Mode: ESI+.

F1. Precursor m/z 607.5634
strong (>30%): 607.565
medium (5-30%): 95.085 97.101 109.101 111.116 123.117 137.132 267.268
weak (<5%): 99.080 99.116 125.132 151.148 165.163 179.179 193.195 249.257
The ion is C39H75O4+. Elutes at 24.8 min.
Annotated peaks: 95.085 C7H11+ | 97.101 C7H13+ | 109.101 C8H13+ | 111.116 C8H15+ | 123.117 C9H15+ | 125.132 C9H17+ | 137.132 C10H17+ | 151.148 C11H19+ | 165.163 C12H21+ | 249.257 C18H33+ | 267.268 C18H35O+ | 607.565 precursor

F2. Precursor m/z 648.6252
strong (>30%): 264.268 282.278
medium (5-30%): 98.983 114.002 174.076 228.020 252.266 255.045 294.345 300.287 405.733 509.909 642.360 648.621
Fragments are those of a ceramide. Mass fits Cer 18:1;O2/24:1, C42H81NO3, as [M+H]+. Elutes at 24.3 min.
Annotated peaks: 264.268 C18H34N+ | 282.278 C18H36NO+ | 648.621 precursor

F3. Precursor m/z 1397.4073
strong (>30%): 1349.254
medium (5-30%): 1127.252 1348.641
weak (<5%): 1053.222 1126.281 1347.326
Not annotated. Elutes at 25.3 min.

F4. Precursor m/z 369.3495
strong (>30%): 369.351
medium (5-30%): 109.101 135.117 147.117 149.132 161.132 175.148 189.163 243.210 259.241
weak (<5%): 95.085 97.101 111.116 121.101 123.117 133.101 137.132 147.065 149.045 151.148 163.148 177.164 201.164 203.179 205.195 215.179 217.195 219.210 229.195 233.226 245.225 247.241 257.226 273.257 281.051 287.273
The ion is C27H45+. Elutes at 25.2 min.
Annotated peaks: 95.085 C7H11+ | 97.101 C7H13+ | 109.101 C8H13+ | 111.116 C8H15+ | 121.101 C9H13+ | 123.117 C9H15+ | 133.101 C10H13+ | 135.117 C10H15+ | 137.132 C10H17+ | 147.117 C11H15+ | 149.132 C11H17+ | 151.148 C11H19+ | 161.132 C12H17+ | 163.148 C12H19+ | 175.148 C13H19+ (loss of C14H26) | 177.164 C13H21+ (loss of C14H24) | 189.163 C14H21+ (loss of C13H24) | 201.164 C15H21+ (loss of C12H24) | 203.179 C15H23+ (loss of C12H22) | 205.195 C15H25+ (loss of C12H20) | 215.179 C16H23+ (loss of C11H22) | 217.195 C16H25+ (loss of C11H20) | 219.210 C16H27+ (loss of C11H18) | 229.195 C17H25+ (loss of C10H20) | 233.226 C17H29+ (loss of C10H16) | 243.210 C18H27+ (loss of C9H18) | 245.225 C18H29+ (loss of C9H16) | 247.241 C18H31+ (loss of C9H14) | 257.226 C19H29+ (loss of C8H16) | 259.241 C19H31+ (loss of C8H14) | 273.257 C20H33+ (loss of C7H12) | 287.273 C21H35+ (loss of C6H10) | 369.351 precursor

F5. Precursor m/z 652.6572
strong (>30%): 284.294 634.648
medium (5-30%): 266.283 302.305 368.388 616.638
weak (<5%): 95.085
Cer 42:0;O2, C42H85NO3, [M+H]+ (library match). Elutes at 25.4 min.
Annotated peaks: 95.085 C7H11+ | 266.283 C18H36N+ | 284.294 C18H38NO+ | 302.305 C18H40NO2+ | 368.388 C24H50NO+ | 616.638 C42H82NO+ (loss of 2 H2O) | 634.648 C42H84NO2+ (loss of H2O)

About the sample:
Organism: Homo sapiens
MS platform: LTQ Velos ETD
Preparation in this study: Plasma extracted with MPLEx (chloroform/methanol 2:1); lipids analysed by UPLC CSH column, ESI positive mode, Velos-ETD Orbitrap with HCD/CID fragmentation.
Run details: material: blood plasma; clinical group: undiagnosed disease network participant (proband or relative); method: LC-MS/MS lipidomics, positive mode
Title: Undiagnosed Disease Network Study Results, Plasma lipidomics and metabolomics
